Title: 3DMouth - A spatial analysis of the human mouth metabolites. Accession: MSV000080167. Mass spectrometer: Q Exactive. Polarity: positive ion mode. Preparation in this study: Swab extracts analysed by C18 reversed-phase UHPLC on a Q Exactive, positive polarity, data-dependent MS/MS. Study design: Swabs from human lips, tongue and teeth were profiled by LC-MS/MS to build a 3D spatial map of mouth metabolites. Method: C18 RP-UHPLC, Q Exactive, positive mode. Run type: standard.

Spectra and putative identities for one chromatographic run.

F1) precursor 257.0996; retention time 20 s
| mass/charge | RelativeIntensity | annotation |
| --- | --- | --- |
| 87.0452 | 0.017 | C4H7O2+ |
| 111.0452 | 0.011 | C6H7O2+ |
| 120.9888 | 0.081 |  |
| 129.9786 | 0.007 |  |
| 140.0696 | 0.012 |  |
| 155.0718 | 0.041 | C8H11O3+ |
| 157.8024 | 0.008 |  |
| 214.0611 | 0.009 |  |
| 215.0941 | 0.028 | C10H15O5+ (H3NaO lost) |
| 230.9306 | 0.007 |  |
| 234.9566 | 0.038 |  |
| 248.9404 | 0.062 |  |
| 257.0992 | 1.000 | C10H18NaO6+ (precursor) |
Interpretation: C10H18NaO6+; most likely C10H18O6 as [M+Na]+. No structure assigned. Another ion of the same compound would help confirm this. Estimated probability 0.93.

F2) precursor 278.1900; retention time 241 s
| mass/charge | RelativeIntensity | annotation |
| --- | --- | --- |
| 84.0813 | 0.081 | C5H10N+ |
| 91.0546 | 0.331 | C7H7+ benzyl/tropylium |
| 105.0702 | 0.292 | C8H9+ |
| 117.0700 | 0.271 | C9H9+ |
| 155.0853 | 0.085 | C12H11+ |
| 178.0775 | 0.031 |  |
| 179.0851 | 0.032 | C14H11+ (C6H13N lost) |
| 191.0853 | 0.157 | C15H11+ (C5H13N lost) |
| 192.0893 | 0.033 |  |
| 205.1010 | 0.065 | C16H13+ (piece *C=C1c2ccccc2CCc2ccccc21) |
| 218.1087 | 0.075 |  |
| 233.1321 | 0.431 | C18H17+ (C2H7N lost) |
| 234.1354 | 0.105 |  |
| 278.1899 | 1.000 | C20H24N+ (precursor) |
Interpretation: Level 2: Amitriptyline | C20H23N | [M+H]+ | CN(C)CCC=C1c2ccccc2CCc2ccccc21. Belongs to Benzenoids / Dibenzocycloheptenes.

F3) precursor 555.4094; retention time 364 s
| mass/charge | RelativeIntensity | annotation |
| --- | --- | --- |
| 85.1019 | 0.289 | C6H13+ |
| 89.0602 | 1.000 | C4H9O2+ |
| 117.0924 | 0.050 | C6H13O2+ |
| 130.0169 | 0.053 |  |
| 133.0859 | 0.565 | C6H13O3+ |
| 186.9311 | 0.048 |  |
| 407.7663 | 0.054 |  |
Interpretation: C28H59O10+; most likely C28H58O10 as [M+H]+. No structure assigned. Likely class: Organooxygen compounds. Estimated probability 0.97.
Structure candidates for C28H58O10 [M+H]+, most likely first: CCCCCCCCCCOCCOCCOCCOCCOCCOCCOCCOCCOCCO: 47% | CC(C)CCCCCCCOCCOCCOCCOCCOCCOCCOCCOCCOCCO: 5% | CCCCCCC(CCC)OCCOCCOCCOCCOCCOCCOCCOCCOCCO: 3% | not listed: 45%
